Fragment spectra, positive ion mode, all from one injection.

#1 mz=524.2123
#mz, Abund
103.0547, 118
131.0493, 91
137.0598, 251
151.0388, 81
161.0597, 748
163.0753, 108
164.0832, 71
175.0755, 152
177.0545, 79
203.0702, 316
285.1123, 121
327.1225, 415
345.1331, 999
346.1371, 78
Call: Peaks explained: 345.1331 C19H21O6+, 327.1225 C19H19O5+, 203.0702 C12H11O3+, 161.0597 C10H9O2+. Ion C25H34NO11+, likely [M+NH4]+ of C25H30O11; structure open. Collision energy 27.5.

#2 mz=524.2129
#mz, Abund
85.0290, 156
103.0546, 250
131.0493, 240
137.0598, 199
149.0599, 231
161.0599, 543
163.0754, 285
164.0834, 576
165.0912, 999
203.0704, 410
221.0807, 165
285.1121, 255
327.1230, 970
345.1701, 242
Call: Ion C25H34NO11+, likely [M+NH4]+ of C25H30O11; structure open. Collision energy 27.5.

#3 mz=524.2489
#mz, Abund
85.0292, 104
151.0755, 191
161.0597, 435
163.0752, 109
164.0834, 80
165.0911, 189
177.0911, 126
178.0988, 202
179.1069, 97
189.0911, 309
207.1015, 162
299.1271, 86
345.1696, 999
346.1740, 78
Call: Ion C26H38NO10+, likely [M+NH4]+ of C26H34O10; structure open. Collision energy 27.5.

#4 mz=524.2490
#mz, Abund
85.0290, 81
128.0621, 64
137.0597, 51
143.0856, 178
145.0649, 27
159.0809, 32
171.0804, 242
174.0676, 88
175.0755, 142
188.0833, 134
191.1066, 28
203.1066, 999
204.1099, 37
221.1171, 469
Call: Peaks explained: 221.1171 C13H17O3+, 203.1066 C13H15O2+, 171.0804 C12H11O+. Ion C26H38NO10+, likely [M+NH4]+ of C26H34O10; structure open. Class: Lignan glycosides. Collision energy 27.5.

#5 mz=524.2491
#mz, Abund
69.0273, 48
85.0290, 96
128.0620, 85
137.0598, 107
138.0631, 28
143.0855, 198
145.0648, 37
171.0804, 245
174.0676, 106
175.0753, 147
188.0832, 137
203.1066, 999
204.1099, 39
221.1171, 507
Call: Fragments: 221.1171 C13H17O3+, 203.1066 C13H15O2+, 171.0804 C12H11O+, 143.0855 C11H11+. Ion C26H38NO10+, likely [M+NH4]+ of C26H34O10; structure open. Class: Lignan glycosides. Collision energy 27.5.

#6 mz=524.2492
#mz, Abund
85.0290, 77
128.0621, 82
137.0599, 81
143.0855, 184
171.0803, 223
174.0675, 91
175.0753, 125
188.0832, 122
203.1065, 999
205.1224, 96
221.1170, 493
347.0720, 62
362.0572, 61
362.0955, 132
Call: Ion C26H38NO10+, likely [M+NH4]+ of C26H34O10; structure open. Class: Lignan glycosides. Collision energy 27.5.

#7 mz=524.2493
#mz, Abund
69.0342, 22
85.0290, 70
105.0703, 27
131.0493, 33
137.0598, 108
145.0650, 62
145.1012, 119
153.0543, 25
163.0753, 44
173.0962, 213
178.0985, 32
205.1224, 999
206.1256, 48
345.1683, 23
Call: Ion C26H38NO10+, likely [M+NH4]+ of C26H34O10; structure open. Collision energy 27.5.

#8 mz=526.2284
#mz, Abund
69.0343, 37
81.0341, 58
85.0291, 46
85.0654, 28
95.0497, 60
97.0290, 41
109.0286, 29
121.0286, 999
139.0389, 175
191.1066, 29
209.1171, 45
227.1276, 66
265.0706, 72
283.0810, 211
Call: Peaks explained: 283.0810 C13H15O7+, 139.0389 C7H7O3+, 121.0286 C7H5O2+. Ion C25H36NO11+, likely [M+NH4]+ of C25H32O11; structure open. Class: Fatty Acyls. Collision energy 27.5.
Possible structures for C25H32O11 [M+NH4]+ (probability): O=C(O)CC1CCC(=O)C1CC=CCCOC1OC(COC(=O)c2ccc(O)cc2)C(O)C(O)C1O (in silico): 0.19; none of these: 0.81

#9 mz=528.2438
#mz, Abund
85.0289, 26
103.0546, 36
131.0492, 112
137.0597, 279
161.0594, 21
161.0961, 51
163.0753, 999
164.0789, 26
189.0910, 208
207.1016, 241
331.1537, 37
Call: Ion C25H38NO11+, likely [M+NH4]+ of C25H34O11; structure open. Collision energy 27.5.

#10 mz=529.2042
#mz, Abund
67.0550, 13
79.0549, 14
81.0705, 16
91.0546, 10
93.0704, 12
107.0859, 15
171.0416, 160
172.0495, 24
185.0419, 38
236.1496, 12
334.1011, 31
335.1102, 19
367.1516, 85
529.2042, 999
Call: Ion C26H34NaO10+, likely [M+Na]+ of C26H34O10; structure open. Collision energy 27.5.

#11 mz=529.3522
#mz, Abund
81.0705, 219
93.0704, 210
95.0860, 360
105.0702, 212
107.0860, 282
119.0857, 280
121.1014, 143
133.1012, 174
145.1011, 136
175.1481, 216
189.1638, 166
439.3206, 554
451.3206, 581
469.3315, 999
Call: Composition C32H49O6+; not identified further. Class: Prenol lipids. Collision energy 27.5.

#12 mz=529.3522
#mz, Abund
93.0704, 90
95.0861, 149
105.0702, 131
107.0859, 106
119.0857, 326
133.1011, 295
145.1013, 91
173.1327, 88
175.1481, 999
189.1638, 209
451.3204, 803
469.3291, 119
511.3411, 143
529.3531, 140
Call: Ion C32H49O6+, likely [M+H]+ of C32H48O6; structure open. Class: Prenol lipids. Collision energy 27.5.

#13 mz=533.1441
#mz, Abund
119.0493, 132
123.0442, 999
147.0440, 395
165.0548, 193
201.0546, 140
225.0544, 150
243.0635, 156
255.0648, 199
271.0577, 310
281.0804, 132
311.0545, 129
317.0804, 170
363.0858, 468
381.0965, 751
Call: Ion C29H25O10+, likely [M+H]+ of C29H24O10; structure open. Collision energy 27.5.
Possible structures for C29H24O10 [M+H]+ (probability): Oc1cc(O)cc(C2c3c(O)cc4c(c3OC2c2ccc(O)c(O)c2)CC(O)C(c2ccc(O)c(O)c2)O4)c1 (in silico): 0.05; jezonocinol A, Oc1cc(O)cc(C2c3c(cc(O)c4c3OC(c3ccc(O)c(O)c3)C(O)C4)OC2c2ccc(O)c(O)c2)c1: 0.04; Oc1cc(O)cc(C2c3c(cc4c(c3O)CC(O)C(c3ccc(O)c(O)c3)O4)OC2c2ccc(O)c(O)c2)c1 (in silico): 0.04; none of these: 0.87

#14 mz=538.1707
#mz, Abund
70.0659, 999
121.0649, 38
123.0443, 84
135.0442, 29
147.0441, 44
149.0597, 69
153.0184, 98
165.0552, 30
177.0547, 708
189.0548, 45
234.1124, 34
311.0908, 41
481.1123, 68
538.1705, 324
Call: Unassigned. Collision energy 27.5.

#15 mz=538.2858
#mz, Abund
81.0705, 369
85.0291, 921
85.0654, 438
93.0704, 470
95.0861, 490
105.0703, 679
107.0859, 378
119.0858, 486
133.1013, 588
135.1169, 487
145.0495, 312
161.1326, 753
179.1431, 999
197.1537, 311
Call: Ion C24H44NO12+, likely [M+NH4]+ of C24H40O12; structure open. Collision energy 27.5.

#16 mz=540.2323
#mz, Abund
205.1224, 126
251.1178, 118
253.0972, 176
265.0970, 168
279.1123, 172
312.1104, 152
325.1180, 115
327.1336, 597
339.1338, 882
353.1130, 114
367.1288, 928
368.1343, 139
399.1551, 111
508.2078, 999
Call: Unknown. Collision energy 27.5.

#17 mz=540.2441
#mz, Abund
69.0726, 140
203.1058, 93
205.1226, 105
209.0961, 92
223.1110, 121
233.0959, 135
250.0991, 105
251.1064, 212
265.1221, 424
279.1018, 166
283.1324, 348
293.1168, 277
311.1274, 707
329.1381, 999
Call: Ion C26H38NO11+, likely [M+NH4]+ of C26H34O11; structure open. Collision energy 27.5.
Possible structures for C26H34O11 [M+NH4]+ (probability): COC(=O)C1=C2C(OC3OC(CO)C(O)C(O)C3O)CC3C(=O)OC(c4ccoc4)CC3(C)C2CCC1: 0.07; COC(=O)C1=C2CCC3C(=O)OC(c4ccoc4)CC3(C)C2CCC1OC1OC(CO)C(O)C(O)C1O: 0.06; none of these: 0.87

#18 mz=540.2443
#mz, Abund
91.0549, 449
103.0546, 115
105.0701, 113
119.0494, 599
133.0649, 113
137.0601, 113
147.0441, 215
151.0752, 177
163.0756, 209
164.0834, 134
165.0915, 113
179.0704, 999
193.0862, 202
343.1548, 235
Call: Ion C26H38NO11+, likely [M+NH4]+ of C26H34O11; structure open. Collision energy 27.5.

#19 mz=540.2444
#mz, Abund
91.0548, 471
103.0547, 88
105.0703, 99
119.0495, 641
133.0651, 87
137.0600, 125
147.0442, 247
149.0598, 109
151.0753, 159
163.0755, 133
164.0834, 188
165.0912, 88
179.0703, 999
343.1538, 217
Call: Ion C26H38NO11+, likely [M+NH4]+ of C26H34O11; structure open. Collision energy 27.5.

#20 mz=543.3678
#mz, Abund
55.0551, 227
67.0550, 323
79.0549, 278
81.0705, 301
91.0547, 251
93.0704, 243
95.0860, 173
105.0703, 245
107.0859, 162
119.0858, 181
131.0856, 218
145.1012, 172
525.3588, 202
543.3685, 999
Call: Main product ions: 105.0703 C8H9+, 93.0704 C7H9+, 91.0547 C7H7+, 81.0705 C6H9+, 79.0549 C6H7+, 67.0550 C5H7+. Composition C33H51O6+; not identified further. Collision energy 27.5.

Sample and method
Source given for the study: Callistemon rigidus
Instrument: Q Exactive
Dataset: Reference metabolome of Callistemon rigidus, several tissues, redundant spectra removed
